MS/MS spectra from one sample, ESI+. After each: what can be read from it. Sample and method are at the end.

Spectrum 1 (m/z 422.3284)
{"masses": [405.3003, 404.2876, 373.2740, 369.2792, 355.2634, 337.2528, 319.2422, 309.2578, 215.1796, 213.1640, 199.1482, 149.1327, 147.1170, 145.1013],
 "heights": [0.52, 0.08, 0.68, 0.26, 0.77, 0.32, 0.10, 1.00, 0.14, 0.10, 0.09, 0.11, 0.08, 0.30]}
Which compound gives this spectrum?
methyl (3alpha)-3-hydroxy-12-oxocholan-24-oate, COC(=O)CCC(C)C1CCC2C3CCC4CC(O)CCC4(C)C3CC(=O)C12C or a close isomer (C25H40O4, [M+NH4]+). Class: Steroids and steroid derivatives. Eluted at 562 s.
Structure candidates for C25H40O4 [M+NH4]+, most likely first: methyl (3alpha)-3-hydroxy-12-oxocholan-24-oate, COC(=O)CCC(C)C1CCC2C3CCC4CC(O)CCC4(C)C3CC(=O)C12C 36%; COC1CCC2(C)C(CCC3C2CC(=O)C2(C)C(C(C)CCC(=O)O)CCC32)C1 9%; COC(=O)CCC(C)C1CCC2C3CCC4CCCCC4(C)C3C(O)C(=O)C12C 3%; other 52%
Annotated peaks: 405.3003 C25H41O4+ loss of NH3; 373.2740 C24H37O3+ loss of CH7NO; 369.2792 C25H37O2+ loss of 2 H2O + NH3; 355.2634 C24H35O2+ loss of CH9NO2; 337.2528 C24H33O+ loss of CH11NO3; 319.2422 C24H31+; 309.2578 C23H33+; 215.1796 C16H23+; 213.1640 C16H21+; 199.1482 C15H19+; 149.1327 C11H17+; 147.1170 C11H15+; 145.1013 C11H13+

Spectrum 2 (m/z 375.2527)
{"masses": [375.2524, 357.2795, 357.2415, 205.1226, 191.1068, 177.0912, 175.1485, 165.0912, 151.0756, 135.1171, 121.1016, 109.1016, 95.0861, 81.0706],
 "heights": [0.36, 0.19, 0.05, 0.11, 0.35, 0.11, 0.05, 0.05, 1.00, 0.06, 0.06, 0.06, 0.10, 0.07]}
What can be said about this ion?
Composition C23H35O4+; not identified further. Eluted at 569 s.
Annotated peaks: 375.2524 C23H35O4+ (precursor); 357.2415 C23H33O3+ loss of H2O; 205.1226 C13H17O2+; 191.1068 C12H15O2+; 177.0912 C11H13O2+; 175.1485 C13H19+; 165.0912 C10H13O2+; 151.0756 C9H11O2+; 135.1171 C10H15+; 121.1016 C9H13+; 109.1016 C8H13+; 95.0861 C7H11+; 81.0706 C6H9+

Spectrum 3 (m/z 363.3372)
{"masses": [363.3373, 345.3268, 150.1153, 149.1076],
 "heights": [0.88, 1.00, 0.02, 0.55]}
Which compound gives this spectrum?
Ion C23H43N2O+, likely [M+H]+ of C23H42N2O; structure open. Eluted at 577 s.
Annotated peaks: 363.3373 C23H43N2O+ (precursor); 345.3268 C23H41N2+ loss of H2O; 149.1076 C9H13N2+

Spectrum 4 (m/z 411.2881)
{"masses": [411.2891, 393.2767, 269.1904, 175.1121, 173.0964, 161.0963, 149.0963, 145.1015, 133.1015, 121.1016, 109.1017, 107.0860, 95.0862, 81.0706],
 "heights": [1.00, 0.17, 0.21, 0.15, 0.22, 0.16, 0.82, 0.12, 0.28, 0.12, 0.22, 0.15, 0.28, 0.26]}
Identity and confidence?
Formula C27H38O3 ([M+H]+), rings plus double bonds: 9. No structure assigned. Eluted at 582 s.
Annotated peaks: 411.2891 C27H39O3+ (precursor); 269.1904 C19H25O+; 175.1121 C12H15O+; 173.0964 C12H13O+; 161.0963 C11H13O+; 149.0963 C10H13O+; 145.1015 C11H13+; 133.1015 C10H13+; 121.1016 C9H13+; 109.1017 C8H13+; 107.0860 C8H11+; 95.0862 C7H11+; 81.0706 C6H9+

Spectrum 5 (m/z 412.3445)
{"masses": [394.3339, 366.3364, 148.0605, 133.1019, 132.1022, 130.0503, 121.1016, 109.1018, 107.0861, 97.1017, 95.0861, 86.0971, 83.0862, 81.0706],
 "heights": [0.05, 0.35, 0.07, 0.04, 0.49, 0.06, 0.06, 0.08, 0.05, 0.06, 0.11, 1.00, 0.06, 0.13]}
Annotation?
Level 3: related to FA 18:1 amide of leucine, with +O (+15.9949 Da). (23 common, 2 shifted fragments) So [M+H]+ of C24H45NO4. Most simply an extra oxygen (hydroxylated or oxidized form), position undetermined. The link is tentative. Eluted at 596 s.
Annotated peaks: 366.3364 C23H44NO2+ loss of CH2O2; 133.1019 C10H13+; 132.1022 C6H14NO2+; 121.1016 C9H13+; 109.1018 C8H13+; 107.0861 C8H11+; 97.1017 C7H13+; 95.0861 C7H11+; 86.0971 C5H12N+; 83.0862 C6H11+; 81.0706 C6H9+

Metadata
Organism or sample type: Mus musculus
MS platform: Q Exactive
Study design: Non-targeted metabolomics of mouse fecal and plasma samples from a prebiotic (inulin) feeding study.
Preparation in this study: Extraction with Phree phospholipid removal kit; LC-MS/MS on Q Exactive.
Extract: Phree phospholipid removal kit
Treatment: inulin prebiotic
Material: feces
Study: Plasma and Fecal Samples
Tags: metabolomics, plasma
Accession: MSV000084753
